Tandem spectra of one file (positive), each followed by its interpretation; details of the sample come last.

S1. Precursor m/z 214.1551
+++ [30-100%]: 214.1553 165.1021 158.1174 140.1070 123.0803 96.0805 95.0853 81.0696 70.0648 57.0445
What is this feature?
Ion C10H20N3O2+, likely [M+H]+ of C10H19N3O2; structure open. Retention time: 176 s.
Peak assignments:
  214.1553 C10H20N3O2+ precursor
  165.1021 C9H13N2O+
  158.1174 C8H16NO2+
  140.1070 C8H14NO+
  123.0803 C8H11O+
  96.0805 C6H10N+
  95.0853 C7H11+
  81.0696 C6H9+
  70.0648 C4H8N+
  57.0445 C2H5N2+

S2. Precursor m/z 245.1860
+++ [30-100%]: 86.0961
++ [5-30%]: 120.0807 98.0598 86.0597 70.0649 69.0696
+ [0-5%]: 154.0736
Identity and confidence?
Ion C12H25N2O3+, likely [M+H]+ of C12H24N2O3; structure open. Class: Carboxylic acids and derivatives. Retention time: 176 s.
Ranked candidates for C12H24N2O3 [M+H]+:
  Isoleucylisoleucine, CCC(C)C(N)C(=O)NC(C(=O)O)C(C)CC: 0.08
  H-Leu-Ile-OH, CCC(C)C(NC(=O)C(N)CC(C)C)C(=O)O: 0.06
  Leucylleucine, CC(C)CC(N)C(=O)NC(CC(C)C)C(=O)O: 0.05
  H-Ile-Leu-OH, CCC(C)C(N)C(=O)NC(CC(C)C)C(=O)O: 0.04
  something else: 0.77
Peak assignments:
  120.0807 C8H10N+
  98.0598 C5H8NO+
  86.0961 C5H12N+
  86.0597 C4H8NO+
  70.0649 C4H8N+
  69.0696 C5H9+

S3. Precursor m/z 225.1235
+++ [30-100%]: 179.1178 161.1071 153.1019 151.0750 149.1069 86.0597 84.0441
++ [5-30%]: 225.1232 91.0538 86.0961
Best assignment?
Ion C11H17N2O3+, likely [M+H]+ of C11H16N2O3; structure open. Retention time: 182 s.
Peak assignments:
  225.1232 C11H17N2O3+ precursor
  179.1178 C10H15N2O+
  161.1071 C10H13N2+
  153.1019 C8H13N2O+
  151.0750 C9H11O2+
  149.1069 C9H13N2+
  91.0538 C7H7+
  86.0961 C5H12N+
  86.0597 C4H8NO+
  84.0441 C4H6NO+

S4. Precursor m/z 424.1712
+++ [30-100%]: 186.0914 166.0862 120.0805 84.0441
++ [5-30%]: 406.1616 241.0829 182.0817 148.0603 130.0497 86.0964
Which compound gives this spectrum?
Ion C19H26N3O8+, likely [M+H]+ of C19H25N3O8; structure open. Class: Carboxylic acids and derivatives. Retention time: 183 s.
Ranked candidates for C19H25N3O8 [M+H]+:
  NC(CCC(=O)O)C(=O)NC(CCC(=O)NC(Cc1ccccc1)C(=O)O)C(=O)O: 0.08
  NC(CCC(=O)NC(Cc1ccccc1)C(=O)O)C(=O)NC(CCC(=O)O)C(=O)O (in silico): 0.03
  something else: 0.89
Peak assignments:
  406.1616 C19H24N3O7+
  186.0914 C12H12NO+
  182.0817 C9H12NO3+
  166.0862 C9H12NO2+
  148.0603 C5H10NO4+
  130.0497 C5H8NO3+
  120.0805 C8H10N+
  86.0964 C5H12N+
  84.0441 C4H6NO+

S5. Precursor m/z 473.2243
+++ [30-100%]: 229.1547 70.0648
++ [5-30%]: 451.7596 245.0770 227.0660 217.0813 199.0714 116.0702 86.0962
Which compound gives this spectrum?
Ion C20H33N4O9+, likely [M+H]+ of C20H32N4O9; structure open. Class: Polypeptides. Retention time: 186 s.
Peak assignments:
  245.0770 C9H13N2O6+
  229.1547 C11H21N2O3+
  227.0660 C9H11N2O5+
  217.0813 C8H13N2O5+
  199.0714 C8H11N2O4+
  116.0702 C5H10NO2+
  86.0962 C5H12N+
  70.0648 C4H8N+

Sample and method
Sample origin: Amycolatopsis japonicum
MS platform: Orbitrap ID-X
Preparation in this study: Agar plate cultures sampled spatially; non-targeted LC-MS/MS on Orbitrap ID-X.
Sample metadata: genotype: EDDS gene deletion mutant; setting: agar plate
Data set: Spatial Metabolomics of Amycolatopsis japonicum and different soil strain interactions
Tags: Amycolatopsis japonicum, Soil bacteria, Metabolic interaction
